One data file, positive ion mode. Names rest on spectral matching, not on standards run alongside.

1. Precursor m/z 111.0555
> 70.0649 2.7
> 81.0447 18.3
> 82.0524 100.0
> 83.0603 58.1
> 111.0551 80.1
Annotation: C5H7N2O+; most likely C5H6N2O as [M+H]+. No structure assigned. Likely class: Azoles. Estimated probability 1.00. Retention 126 s.
Candidates for C5H6N2O [M+H]+, with the chance of each: Imidazole-4-acetaldehyde, O=CCc1c[nH]cn1 54% | not listed 46%
Peak formulas, by exact mass: 111.0551 = C5H7N2O+ precursor | 83.0603 = C4H7N2+ (CO lost) | 81.0447 = C4H5N2+ (CH2O lost)

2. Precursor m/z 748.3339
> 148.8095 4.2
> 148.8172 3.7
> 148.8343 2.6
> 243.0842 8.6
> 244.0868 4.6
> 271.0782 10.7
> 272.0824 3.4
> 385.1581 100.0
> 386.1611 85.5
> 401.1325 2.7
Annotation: Not annotated. Retention 122 s.

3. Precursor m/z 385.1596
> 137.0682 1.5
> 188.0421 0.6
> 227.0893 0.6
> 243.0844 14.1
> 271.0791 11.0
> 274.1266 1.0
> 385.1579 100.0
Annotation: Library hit: Thyrotropin releasing hormone; C16H22N6O4; [M+Na]+; c1ncc(CC(NC(=O)C2CCC(=O)N2)C(=O)N2CCCC2C(N)=O)[nH]1. Compound class: Organic acids and derivatives / Carboxylic acids and derivatives. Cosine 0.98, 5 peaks. May be an in-source fragment of scan 2. Retention 124 s.
Peak formulas, by exact mass: 385.1579 = C16H22N6NaO4+ precursor | 274.1266 = C11H17N5NaO2+ | 271.0791 = C11H12N4NaO3+ | 243.0844 = C10H12N4NaO2+ | 137.0682 = C5H10N2NaO+

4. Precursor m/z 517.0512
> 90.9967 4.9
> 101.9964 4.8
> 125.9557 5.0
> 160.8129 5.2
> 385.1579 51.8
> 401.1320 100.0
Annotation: No annotation. Retention 120 s.

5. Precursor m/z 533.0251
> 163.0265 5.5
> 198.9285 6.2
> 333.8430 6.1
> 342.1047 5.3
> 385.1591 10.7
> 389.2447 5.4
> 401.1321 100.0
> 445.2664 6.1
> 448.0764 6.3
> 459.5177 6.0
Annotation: Not annotated. Retention 122 s.

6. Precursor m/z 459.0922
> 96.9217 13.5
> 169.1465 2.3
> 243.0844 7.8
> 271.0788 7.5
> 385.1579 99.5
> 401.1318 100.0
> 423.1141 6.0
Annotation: Unassigned. Retention 112 s.

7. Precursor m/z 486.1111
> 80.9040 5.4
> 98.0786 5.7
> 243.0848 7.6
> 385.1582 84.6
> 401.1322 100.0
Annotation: Unassigned. Retention 131 s.

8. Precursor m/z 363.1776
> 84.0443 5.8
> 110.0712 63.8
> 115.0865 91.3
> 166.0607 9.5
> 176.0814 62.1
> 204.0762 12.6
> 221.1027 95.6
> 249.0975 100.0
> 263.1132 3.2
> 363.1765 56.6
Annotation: [M+H]+ of Thyrotropin releasing hormone (C16H22N6O4); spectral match. NC(=O)C1CCCN1C(=O)C(Cc1cnc[nH]1)NC(=O)C1CCC(=O)N1. Belongs to Organic acids and derivatives / Carboxylic acids and derivatives. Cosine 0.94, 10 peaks. Retention 122 s.
Peak formulas, by exact mass: 363.1765 = C16H23N6O4+ precursor | 263.1132 = C12H15N4O3+ | 249.0975 = C11H13N4O3+ | 221.1027 = C10H13N4O2+ | 204.0762 = C10H10N3O2+ | 176.0814 = C9H10N3O+ | 166.0607 = C7H8N3O2+ | 115.0865 = C5H11N2O+ | 110.0712 = C5H8N3+ histidine immonium | 84.0443 = C4H6NO+

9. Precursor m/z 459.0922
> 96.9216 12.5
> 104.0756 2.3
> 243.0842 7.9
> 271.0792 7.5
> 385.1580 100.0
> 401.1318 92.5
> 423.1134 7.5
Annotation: Unknown. Retention 123 s.

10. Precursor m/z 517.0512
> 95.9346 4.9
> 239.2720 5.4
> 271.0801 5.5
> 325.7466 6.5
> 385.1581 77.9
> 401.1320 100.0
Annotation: Unknown. Retention 125 s.

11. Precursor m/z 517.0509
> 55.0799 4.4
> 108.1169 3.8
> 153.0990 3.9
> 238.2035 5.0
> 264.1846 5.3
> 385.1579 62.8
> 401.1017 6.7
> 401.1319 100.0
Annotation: No confident match or formula. Retention 115 s.

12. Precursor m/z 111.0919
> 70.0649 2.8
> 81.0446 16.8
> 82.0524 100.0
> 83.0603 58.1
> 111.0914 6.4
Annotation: Ion formula C6H11N2+; adduct and structure open. Estimated probability 1.00. Retention 125 s.
Peak formulas, by exact mass: 111.0914 = C6H11N2+ precursor | 83.0603 = C4H7N2+ (C2H4 lost) | 81.0446 = C4H5N2+ (C2H6 lost)

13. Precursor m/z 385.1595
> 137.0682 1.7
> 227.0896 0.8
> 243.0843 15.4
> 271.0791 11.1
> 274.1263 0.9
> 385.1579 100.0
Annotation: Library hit: Thyrotropin releasing hormone; C16H22N6O4; [M+Na]+; NC(=O)C1CCCN1C(=O)C(Cc1cnc[nH]1)NC(=O)C1CCC(=O)N1. Class: Organic acids and derivatives / Carboxylic acids and derivatives. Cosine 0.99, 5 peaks. Possibly an in-source product of scan 9. Retention 119 s.
Peak formulas, by exact mass: 385.1579 = C16H22N6NaO4+ precursor | 274.1263 = C11H17N5NaO2+ | 271.0791 = C11H12N4NaO3+ | 243.0843 = C10H12N4NaO2+ | 227.0896 = C10H12N4NaO+ | 137.0682 = C5H10N2NaO+

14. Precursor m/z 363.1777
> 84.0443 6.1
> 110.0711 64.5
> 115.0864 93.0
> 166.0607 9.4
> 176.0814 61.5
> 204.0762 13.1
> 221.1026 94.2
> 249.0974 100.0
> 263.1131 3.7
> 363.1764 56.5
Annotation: [M+H]+, C16H22N6O4, NC(=O)C1CCCN1C(=O)C(Cc1cnc[nH]1)NC(=O)C1CCC(=O)N1, Thyrotropin releasing hormone [level 2]. Class: Organic acids and derivatives > Carboxylic acids and derivatives. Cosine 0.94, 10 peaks. Retention 117 s.
Peak formulas, by exact mass: 363.1764 = C16H23N6O4+ precursor | 263.1131 = C12H15N4O3+ | 249.0974 = C11H13N4O3+ | 221.1026 = C10H13N4O2+ | 204.0762 = C10H10N3O2+ | 176.0814 = C9H10N3O+ | 166.0607 = C7H8N3O2+ | 115.0864 = C5H11N2O+ | 110.0711 = C5H8N3+ histidine immonium | 84.0443 = C4H6NO+

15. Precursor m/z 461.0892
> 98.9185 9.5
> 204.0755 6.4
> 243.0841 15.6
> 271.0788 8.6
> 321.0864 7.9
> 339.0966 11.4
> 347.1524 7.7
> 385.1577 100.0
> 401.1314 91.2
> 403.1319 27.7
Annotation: No confident match or formula. Retention 128 s.

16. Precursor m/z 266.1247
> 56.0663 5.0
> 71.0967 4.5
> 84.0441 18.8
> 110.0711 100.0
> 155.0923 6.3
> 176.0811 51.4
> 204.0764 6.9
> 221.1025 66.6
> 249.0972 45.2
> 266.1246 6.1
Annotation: C11H16N5O3+; most likely C11H15N5O3 as [M+H]+. No structure assigned. Likely class: Carboxylic acids and derivatives. Estimated probability 0.82. Retention 120 s.
Candidates, with the chance of each: NC(=O)CCC1NC(=O)C(Cc2cnc[nH]2)NC1=O as [M+H]+ (in silico) 16% | NC(=O)C(Cc1cnc[nH]1)NC(=O)C1CCC(=O)N1 as [M+H]+ 6% | glutaminylhistidine, NC(=O)CCC(N)C(=O)NC(Cc1cnc[nH]1)C(=O)O as [M+H-H2O]+ 3% | not listed 75%
Peak formulas, by exact mass: 266.1246 = C11H16N5O3+ precursor | 249.0972 = C11H13N4O3+ (NH3 lost) | 221.1025 = C10H13N4O2+ (CH3NO lost) | 204.0764 = C10H10N3O2+ (CH6N2O lost) | 176.0811 = C9H10N3O+ (C2H6N2O2 lost) | 155.0923 = C6H11N4O+ | 110.0711 = C5H8N3+ | 84.0441 = C4H6NO+

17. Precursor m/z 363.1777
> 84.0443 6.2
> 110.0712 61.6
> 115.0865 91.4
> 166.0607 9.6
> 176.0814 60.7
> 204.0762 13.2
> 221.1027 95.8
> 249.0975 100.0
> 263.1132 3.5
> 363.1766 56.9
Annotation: Level 2: Thyrotropin releasing hormone | C16H22N6O4 | [M+H]+ | [nH]1cncc1CC(NC(=O)C1CCC(=O)N1)C(=O)N1CCCC1C(N)=O. Class: Carboxylic acids and derivatives. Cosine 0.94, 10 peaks. Retention 112 s.
Peak formulas, by exact mass: 363.1766 = C16H23N6O4+ precursor | 263.1132 = C12H15N4O3+ | 249.0975 = C11H13N4O3+ | 221.1027 = C10H13N4O2+ | 204.0762 = C10H10N3O2+ | 176.0814 = C9H10N3O+ | 166.0607 = C7H8N3O2+ | 115.0865 = C5H11N2O+ | 110.0712 = C5H8N3+ histidine immonium | 84.0443 = C4H6NO+

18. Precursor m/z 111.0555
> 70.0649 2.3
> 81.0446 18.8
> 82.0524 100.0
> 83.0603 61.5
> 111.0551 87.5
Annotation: C5H7N2O+; most likely C5H6N2O as [M+H]+. No structure assigned. Likely class: Azoles. Estimated probability 1.00. Retention 121 s.
Candidates for C5H6N2O [M+H]+, with the chance of each: Imidazole-4-acetaldehyde, O=CCc1c[nH]cn1 54% | not listed 46%
Peak formulas, by exact mass: 111.0551 = C5H7N2O+ precursor | 83.0603 = C4H7N2+ (CO lost) | 81.0446 = C4H5N2+ (CH2O lost)

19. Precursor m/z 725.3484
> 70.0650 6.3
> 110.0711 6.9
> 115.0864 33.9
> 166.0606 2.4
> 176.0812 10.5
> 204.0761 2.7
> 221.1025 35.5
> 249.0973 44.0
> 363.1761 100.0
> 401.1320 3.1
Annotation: Ion formula C32H45N12O8+; adduct and structure open. Likely class: Polypeptides. Estimated probability 1.00. Retention 114 s.
Peak formulas, by exact mass: 176.0812 = C9H10N3O+ | 115.0864 = C5H11N2O+ | 110.0711 = C5H8N3+ | 70.0650 = C4H8N+

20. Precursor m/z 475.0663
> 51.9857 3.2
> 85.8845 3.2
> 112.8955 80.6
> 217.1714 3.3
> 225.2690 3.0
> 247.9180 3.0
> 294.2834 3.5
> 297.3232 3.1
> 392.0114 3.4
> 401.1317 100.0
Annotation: No annotation. Retention 120 s.

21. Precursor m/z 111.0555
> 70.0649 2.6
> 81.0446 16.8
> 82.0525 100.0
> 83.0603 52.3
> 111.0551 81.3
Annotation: C5H7N2O+; most likely C5H6N2O as [M+H]+. No structure assigned. Likely class: Azoles. Estimated probability 1.00. Retention 116 s.
Candidates for C5H6N2O [M+H]+, with the chance of each: Imidazole-4-acetaldehyde, O=CCc1c[nH]cn1 54% | not listed 46%
Peak formulas, by exact mass: 111.0551 = C5H7N2O+ precursor | 83.0603 = C4H7N2+ (CO lost) | 81.0446 = C4H5N2+ (CH2O lost)

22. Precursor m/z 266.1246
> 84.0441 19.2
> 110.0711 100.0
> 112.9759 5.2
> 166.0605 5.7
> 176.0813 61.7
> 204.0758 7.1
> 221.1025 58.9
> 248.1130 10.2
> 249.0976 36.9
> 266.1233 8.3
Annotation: C11H16N5O3+; most likely C11H15N5O3 as [M+H]+. No structure assigned. Likely class: Carboxylic acids and derivatives. Estimated probability 0.90. Retention 114 s.
Candidates, with the chance of each: NC(=O)CCC1NC(=O)C(Cc2cnc[nH]2)NC1=O as [M+H]+ (in silico) 19% | glutaminylhistidine, NC(=O)CCC(N)C(=O)NC(Cc1cnc[nH]1)C(=O)O as [M+H-H2O]+ 4% | not listed 77%
Peak formulas, by exact mass: 266.1233 = C11H16N5O3+ precursor | 249.0976 = C11H13N4O3+ (NH3 lost) | 248.1130 = C11H14N5O2+ (H2O lost) | 221.1025 = C10H13N4O2+ (CH3NO lost) | 204.0758 = C10H10N3O2+ (CH6N2O lost) | 176.0813 = C9H10N3O+ (C2H6N2O2 lost) | 166.0605 = C7H8N3O2+ | 110.0711 = C5H8N3+ | 84.0441 = C4H6NO+

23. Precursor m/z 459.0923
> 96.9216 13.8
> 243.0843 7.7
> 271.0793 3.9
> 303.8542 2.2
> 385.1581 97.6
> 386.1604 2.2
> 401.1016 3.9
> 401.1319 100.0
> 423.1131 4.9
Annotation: Unassigned. Retention 118 s.

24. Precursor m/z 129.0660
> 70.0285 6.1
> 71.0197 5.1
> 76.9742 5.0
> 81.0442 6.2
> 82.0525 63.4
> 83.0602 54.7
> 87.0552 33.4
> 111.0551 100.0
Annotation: C5H9N2O2+; most likely C5H8N2O2 as [M+H]+. No structure assigned. Likely class: Azoles. Estimated probability 0.98. Retention 113 s.
Candidates for C5H8N2O2 [M+H]+, with the chance of each: 2-(1H-imidazol-5-yl)ethane-1,1-diol, OC(O)Cc1cnc[nH]1 48% | 1-(1H-imidazol-5-yl)ethane-1,2-diol, OCC(O)c1cnc[nH]1 16% | [4-(hydroxymethyl)-1H-imidazol-5-yl]methanol, OCc1nc[nH]c1CO 4% | not listed 32%
Peak formulas, by exact mass: 111.0551 = C5H7N2O+ (H2O lost) | 87.0552 = C3H7N2O+ (C2H2O lost) | 83.0602 = C4H7N2+ (CH2O2 lost) | 81.0442 = C4H5N2+ (CH4O2 lost) | 70.0285 = C3H4NO+ (C2H5NO lost)

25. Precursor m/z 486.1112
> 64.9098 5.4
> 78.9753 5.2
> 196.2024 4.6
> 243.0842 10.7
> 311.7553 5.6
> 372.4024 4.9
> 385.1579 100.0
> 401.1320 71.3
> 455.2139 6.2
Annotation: Unassigned. Retention 120 s.

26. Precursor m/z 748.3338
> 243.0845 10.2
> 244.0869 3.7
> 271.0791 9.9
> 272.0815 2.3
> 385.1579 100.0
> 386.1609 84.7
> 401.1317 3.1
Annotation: No confident match or formula. Retention 111 s.

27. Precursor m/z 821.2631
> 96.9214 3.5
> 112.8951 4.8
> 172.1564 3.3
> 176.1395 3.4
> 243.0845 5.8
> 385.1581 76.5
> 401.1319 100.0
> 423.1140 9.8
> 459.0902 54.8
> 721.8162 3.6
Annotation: No confident match or formula. Retention 113 s.

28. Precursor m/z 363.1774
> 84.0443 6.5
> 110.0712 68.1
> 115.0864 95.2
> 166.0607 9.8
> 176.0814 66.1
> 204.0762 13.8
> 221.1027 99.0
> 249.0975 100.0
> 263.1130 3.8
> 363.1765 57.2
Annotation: Neutral formula C16H22N6O4 ([M+H]+); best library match Thyrotropin releasing hormone, SMILES NC(=O)C1CCCN1C(=O)C(Cc1cnc[nH]1)NC(=O)C1CCC(=O)N1. Belongs to Carboxylic acids and derivatives. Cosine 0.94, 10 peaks. Retention 127 s.
Peak formulas, by exact mass: 363.1765 = C16H23N6O4+ precursor | 263.1130 = C12H15N4O3+ | 249.0975 = C11H13N4O3+ | 221.1027 = C10H13N4O2+ | 204.0762 = C10H10N3O2+ | 176.0814 = C9H10N3O+ | 166.0607 = C7H8N3O2+ | 115.0864 = C5H11N2O+ | 110.0712 = C5H8N3+ histidine immonium | 84.0443 = C4H6NO+

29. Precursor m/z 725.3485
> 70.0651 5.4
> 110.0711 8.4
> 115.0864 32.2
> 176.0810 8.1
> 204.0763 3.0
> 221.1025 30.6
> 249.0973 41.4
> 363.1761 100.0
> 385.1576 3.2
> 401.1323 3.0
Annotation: Ion formula C32H45N12O8+; adduct and structure open. Likely class: Polypeptides. Estimated probability 1.00. Retention 127 s.
Peak formulas, by exact mass: 176.0810 = C9H10N3O+ | 115.0864 = C5H11N2O+ | 110.0711 = C5H8N3+ | 70.0651 = C4H8N+

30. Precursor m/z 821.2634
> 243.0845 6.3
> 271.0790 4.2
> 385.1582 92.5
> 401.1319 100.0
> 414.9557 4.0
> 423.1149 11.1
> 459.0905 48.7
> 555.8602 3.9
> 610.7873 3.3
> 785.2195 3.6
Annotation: No annotation. Retention 120 s.

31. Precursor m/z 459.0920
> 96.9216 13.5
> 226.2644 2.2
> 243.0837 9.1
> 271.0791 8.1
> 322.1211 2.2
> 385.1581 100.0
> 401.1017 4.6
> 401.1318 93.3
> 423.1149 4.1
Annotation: Unassigned. Retention 128 s.

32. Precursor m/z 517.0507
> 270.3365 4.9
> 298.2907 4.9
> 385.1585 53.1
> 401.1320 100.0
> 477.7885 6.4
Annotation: No annotation. Retention 130 s.

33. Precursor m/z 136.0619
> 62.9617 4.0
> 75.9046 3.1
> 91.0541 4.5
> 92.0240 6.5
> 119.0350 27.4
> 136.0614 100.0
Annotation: Ion formula C5H6N5+; adduct and structure open. Likely class: Imidazopyrimidines. Estimated probability 1.00. Retention 127 s.
Peak formulas, by exact mass: 136.0614 = C5H6N5+ precursor | 119.0350 = C5H3N4+ (NH3 lost) | 92.0240 = C4H2N3+ (CH4N2 lost)

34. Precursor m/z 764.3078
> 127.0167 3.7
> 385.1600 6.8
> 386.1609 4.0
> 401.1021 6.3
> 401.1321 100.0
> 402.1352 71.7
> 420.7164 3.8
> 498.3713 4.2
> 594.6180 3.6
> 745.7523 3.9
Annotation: Not annotated. Retention 127 s.

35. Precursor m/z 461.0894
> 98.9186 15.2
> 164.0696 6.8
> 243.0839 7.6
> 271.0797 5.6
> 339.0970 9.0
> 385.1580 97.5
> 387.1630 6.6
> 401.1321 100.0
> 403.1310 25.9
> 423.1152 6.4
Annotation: Not annotated. Retention 113 s.

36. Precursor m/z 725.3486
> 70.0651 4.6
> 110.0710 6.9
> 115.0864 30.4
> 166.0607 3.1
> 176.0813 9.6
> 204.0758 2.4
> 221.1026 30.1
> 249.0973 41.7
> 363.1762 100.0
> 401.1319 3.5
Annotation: Ion formula C32H45N12O8+; adduct and structure open. Likely class: Polypeptides. Estimated probability 1.00. Retention 119 s.
Peak formulas, by exact mass: 176.0813 = C9H10N3O+ | 115.0864 = C5H11N2O+ | 110.0710 = C5H8N3+ | 70.0651 = C4H8N+

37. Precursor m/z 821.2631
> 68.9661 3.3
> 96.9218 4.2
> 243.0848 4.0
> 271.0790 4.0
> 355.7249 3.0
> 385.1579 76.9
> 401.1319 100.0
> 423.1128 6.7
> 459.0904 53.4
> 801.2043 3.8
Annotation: Unassigned. Retention 125 s.

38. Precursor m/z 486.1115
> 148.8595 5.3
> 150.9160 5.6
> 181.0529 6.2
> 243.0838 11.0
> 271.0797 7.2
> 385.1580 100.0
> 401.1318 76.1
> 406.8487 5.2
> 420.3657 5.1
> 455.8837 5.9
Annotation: Not annotated. Retention 125 s.

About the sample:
Mass spectrometer: Thermo Fusion
Material: metabolite standards
Method: positive ion mode
Run type: standard
Title: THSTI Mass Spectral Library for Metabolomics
